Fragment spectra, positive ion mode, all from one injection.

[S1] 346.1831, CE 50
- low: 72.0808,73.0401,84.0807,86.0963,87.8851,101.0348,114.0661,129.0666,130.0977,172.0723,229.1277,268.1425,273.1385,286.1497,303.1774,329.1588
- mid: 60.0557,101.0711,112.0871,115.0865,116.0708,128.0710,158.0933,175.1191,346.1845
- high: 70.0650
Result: Assigned ions: 175.1191 C6H15N4O2+, 116.0708 C5H10NO2+, 70.0650 C4H8N+. C12H24N7O5+; most likely C12H23N7O5 as [M+H]+. No structure assigned. Elutes at 10.9 min.
Candidates for C12H23N7O5 [M+H]+, with the chance of each: CC(NC(=O)CNC(N)=O)C(=O)NC(CCCNC(=N)N)C(=O)O (in silico), p=0.12 | none of these, p=0.88

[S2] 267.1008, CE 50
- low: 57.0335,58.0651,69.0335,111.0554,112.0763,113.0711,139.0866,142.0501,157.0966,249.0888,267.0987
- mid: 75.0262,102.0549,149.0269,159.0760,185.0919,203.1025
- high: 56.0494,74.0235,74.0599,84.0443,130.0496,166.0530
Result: Assigned ions: 74.0599 C3H8NO+, 56.0494 C3H6N+. C9H19N2O5S+; most likely C9H18N2O5S as [M+H]+. No structure assigned. Likely class: Carboxylic acids and derivatives. Elutes at 10.9 min.
Candidates for C9H18N2O5S [M+H]+, with the chance of each: CC(O)C(N)C(=O)NC(CCS(C)=O)C(=O)O, p=0.31 | none of these, p=0.69

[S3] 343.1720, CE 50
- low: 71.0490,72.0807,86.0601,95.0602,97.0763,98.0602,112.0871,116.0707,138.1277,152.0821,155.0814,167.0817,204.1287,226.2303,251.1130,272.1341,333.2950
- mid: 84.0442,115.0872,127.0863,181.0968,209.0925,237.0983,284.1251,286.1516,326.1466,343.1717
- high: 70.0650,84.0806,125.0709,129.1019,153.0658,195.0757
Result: Peaks explained: 153.0658 C7H9N2O2+, 84.0806 C5H10N+, 70.0650 C4H8N+. Composition C13H23N6O5+; not identified further. Elutes at 10.9 min.

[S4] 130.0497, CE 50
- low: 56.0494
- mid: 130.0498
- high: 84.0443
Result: Fragments: 84.0443 C4H6NO+, 56.0494 C3H6N+. Composition C5H8NO3+; not identified further. Elutes at 11.0 min.
Candidates for C5H7NO3 [M+H]+, with the chance of each: 5-hydroxy-2,3-dihydro-1H-pyrrole-2-carboxylic acid, O=C(O)C1CC=C(O)N1, p=0.10 | Pyroglutamic acid, O=C1CCC(C(=O)O)N1, p=0.05 | none of these, p=0.85

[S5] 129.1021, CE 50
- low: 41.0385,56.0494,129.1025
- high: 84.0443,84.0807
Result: Main product ions: 84.0807 C5H10N+, 84.0443 C4H6NO+, 56.0494 C3H6N+. Composition C6H13N2O+; not identified further. May be an in-source fragment. Elutes at 11.0 min.

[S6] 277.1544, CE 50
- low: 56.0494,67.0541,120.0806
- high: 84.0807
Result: Fragment formulas: 84.0807 C5H10N+, 67.0541 C5H7+. Composition C15H21N2O3+; not identified further. Likely class: Carboxylic acids and derivatives. Elutes at 11.0 min.

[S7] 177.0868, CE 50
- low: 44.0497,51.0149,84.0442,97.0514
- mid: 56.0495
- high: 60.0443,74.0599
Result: Assigned ions: 84.0442 C4H6NO+, 74.0599 C3H8NO+, 60.0443 C2H6NO+, 56.0495 C3H6N+. C6H13N2O4+; most likely C6H12N2O4 as [M+H]+. No structure assigned. Likely class: Carboxylic acids and derivatives. Elutes at 11.0 min.
Candidates for C6H12N2O4 [M+H]+, with the chance of each: H-Thr-Gly-OH, CC(O)C(N)C(=O)NCC(=O)O, p=0.19 | Glycyl-dl-threonine, CC(O)C(NC(=O)CN)C(=O)O, p=0.12 | H-ser-ala-oh, CC(NC(=O)C(N)CO)C(=O)O, p=0.04 | CNC(CO)C(=O)NCC(=O)O (in silico), p=0.03 | none of these, p=0.62

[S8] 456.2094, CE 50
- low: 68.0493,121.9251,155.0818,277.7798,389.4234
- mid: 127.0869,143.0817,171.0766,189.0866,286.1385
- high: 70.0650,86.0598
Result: C19H30N5O8+; most likely C19H29N5O8 as [M+H]+. No structure assigned. Elutes at 11.0 min.

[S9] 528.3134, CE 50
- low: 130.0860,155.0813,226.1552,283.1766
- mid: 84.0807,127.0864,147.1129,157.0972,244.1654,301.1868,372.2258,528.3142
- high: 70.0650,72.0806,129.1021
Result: Assigned ions: 301.1868 C13H25N4O4+, 244.1654 C11H22N3O3+, 129.1021 C6H13N2O+, 84.0807 C5H10N+, 72.0806 C4H10N+, 70.0650 C4H8N+. C23H42N7O7+; most likely C23H41N7O7 as [M+H]+. No structure assigned. Likely class: Polypeptides. Elutes at 11.0 min.

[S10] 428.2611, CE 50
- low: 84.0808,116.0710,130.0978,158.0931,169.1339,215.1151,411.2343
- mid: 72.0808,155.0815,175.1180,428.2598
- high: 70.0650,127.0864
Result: C18H34N7O5+; most likely C18H33N7O5 as [M+H]+. No structure assigned. Likely class: Polypeptides. Elutes at 11.0 min.
Candidates for C18H33N7O5 [M+H]+, with the chance of each: CC(C)C(N)C(=O)NCC(=O)N1CCCC1C(=O)NC(CCCNC(=N)N)C(=O)O (in silico), p=0.11 | none of these, p=0.89

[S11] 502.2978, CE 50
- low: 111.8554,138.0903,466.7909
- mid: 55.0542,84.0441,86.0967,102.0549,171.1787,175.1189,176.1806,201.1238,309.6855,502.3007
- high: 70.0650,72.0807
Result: Main product ions: 201.1238 C9H17N2O3+, 175.1189 C6H15N4O2+, 102.0549 C4H8NO2+, 86.0967 C5H12N+, 72.0807 C4H10N+, 70.0650 C4H8N+. C21H40N7O7+; most likely C21H39N7O7 as [M+H]+. No structure assigned. Likely class: Polypeptides. Elutes at 11.0 min.
Candidates for C21H39N7O7 [M+H]+, with the chance of each: CC(C)C(NC(=O)C(N)CCC(=O)O)C(=O)NC(C(=O)NC(CCCNC(=N)N)C(=O)O)C(C)C (in silico), p=0.10 | CC(C)C(N)C(=O)NC(CCC(=O)O)C(=O)NC(C(=O)NC(CCCNC(=N)N)C(=O)O)C(C)C (in silico), p=0.06 | none of these, p=0.84

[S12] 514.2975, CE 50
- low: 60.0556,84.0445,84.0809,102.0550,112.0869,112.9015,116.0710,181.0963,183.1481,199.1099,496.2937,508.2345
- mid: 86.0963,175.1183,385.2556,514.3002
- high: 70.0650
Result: Main product ions: 175.1183 C6H15N4O2+, 86.0963 C5H12N+, 70.0650 C4H8N+. C22H40N7O7+; most likely C22H39N7O7 as [M+H]+. No structure assigned. Likely class: Polypeptides. Elutes at 11.1 min.

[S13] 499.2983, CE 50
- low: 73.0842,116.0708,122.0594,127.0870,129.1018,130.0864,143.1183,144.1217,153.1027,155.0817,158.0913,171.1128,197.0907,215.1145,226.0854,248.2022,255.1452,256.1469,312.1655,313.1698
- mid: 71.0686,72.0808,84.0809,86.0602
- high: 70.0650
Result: Main product ions: 72.0808 C4H10N+, 70.0650 C4H8N+. C21H39N8O6+; most likely C21H38N8O6 as [M+H]+. No structure assigned. Likely class: Polypeptides. Elutes at 11.1 min.

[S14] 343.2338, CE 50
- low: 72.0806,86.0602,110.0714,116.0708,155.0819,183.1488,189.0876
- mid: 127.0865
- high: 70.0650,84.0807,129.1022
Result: Assigned ions: 129.1022 C6H13N2O+, 127.0865 C6H11N2O+, 116.0708 C5H10NO2+, 84.0807 C5H10N+, 72.0806 C4H10N+, 70.0650 C4H8N+. C16H31N4O4+; most likely C16H30N4O4 as [M+H]+. No structure assigned. Likely class: Carboxylic acids and derivatives. Elutes at 11.1 min.
Candidates for C16H30N4O4 [M+H]+, with the chance of each: Lys-Val-Pro, CC(C)C(NC(=O)C(N)CCCCN)C(=O)N1CCCC1C(=O)O, p=0.38 | Val-Lys-Pro, CC(C)C(N)C(=O)NC(CCCCN)C(=O)N1CCCC1C(=O)O, p=0.03 | none of these, p=0.59

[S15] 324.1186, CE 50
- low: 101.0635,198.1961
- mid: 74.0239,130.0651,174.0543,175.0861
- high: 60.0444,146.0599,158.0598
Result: Fragment formulas: 175.0861 C10H11N2O+, 174.0543 C10H8NO2+, 158.0598 C10H8NO+, 146.0599 C9H8NO+, 130.0651 C9H8N+, 60.0444 C2H6NO+. C14H18N3O6+; most likely C14H17N3O6 as [M+H]+. No structure assigned. Likely class: Carboxylic acids and derivatives. Elutes at 11.1 min.
Candidates for C14H17N3O6 [M+H]+, with the chance of each: NC(CO)C(=O)NC(CC1(O)C(=O)Nc2ccccc21)C(=O)O (in silico), p=0.14 | none of these, p=0.86

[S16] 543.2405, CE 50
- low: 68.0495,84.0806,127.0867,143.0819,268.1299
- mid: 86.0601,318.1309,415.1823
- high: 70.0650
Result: Fragment formulas: 86.0601 C4H8NO+, 70.0650 C4H8N+. C22H35N6O10+; most likely C22H34N6O10 as [M+H]+. No structure assigned. Elutes at 11.1 min.

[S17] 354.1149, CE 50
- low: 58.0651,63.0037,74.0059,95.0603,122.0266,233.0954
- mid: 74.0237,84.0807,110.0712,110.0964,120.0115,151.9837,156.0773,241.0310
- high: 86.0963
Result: Fragments: 241.0310 C6H13N2O4S2+, 110.0712 C5H8N3+, 86.0963 C5H12N+, 84.0807 C5H10N+. C12H24N3O5S2+; most likely C12H23N3O5S2 as [M+H]+. No structure assigned. Likely class: Carboxylic acids and derivatives. Elutes at 11.2 min.
Candidates for C12H23N3O5S2 [M+H]+, with the chance of each: CCC(C)C(N)C(=O)NC(CSSCC(N)C(=O)O)C(=O)O (in silico), p=0.06 | CC(C)CC(N)C(=O)NC(CSSCC(N)C(=O)O)C(=O)O (in silico), p=0.06 | none of these, p=0.88

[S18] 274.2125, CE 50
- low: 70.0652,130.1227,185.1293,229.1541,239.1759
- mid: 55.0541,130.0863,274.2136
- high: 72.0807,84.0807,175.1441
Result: Fragment formulas: 84.0807 C5H10N+, 72.0807 C4H10N+. C13H28N3O3+; most likely C13H27N3O3 as [M+H]+. No structure assigned. Likely class: Carboxylic acids and derivatives. Elutes at 11.2 min.
Candidates for C13H27N3O3 [M+H]+, with the chance of each: CC(C)C(N)C(=O)NC(CCCCN(C)C)C(=O)O (in silico), p=0.19 | none of these, p=0.81

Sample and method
Organism: Escherichia coli
Acquired on: Thermo Orbitrap Exploris 240
Sample: material: culture supernatant; strain: clinical isolate; dose: 4x MIC; time: 4 h
Data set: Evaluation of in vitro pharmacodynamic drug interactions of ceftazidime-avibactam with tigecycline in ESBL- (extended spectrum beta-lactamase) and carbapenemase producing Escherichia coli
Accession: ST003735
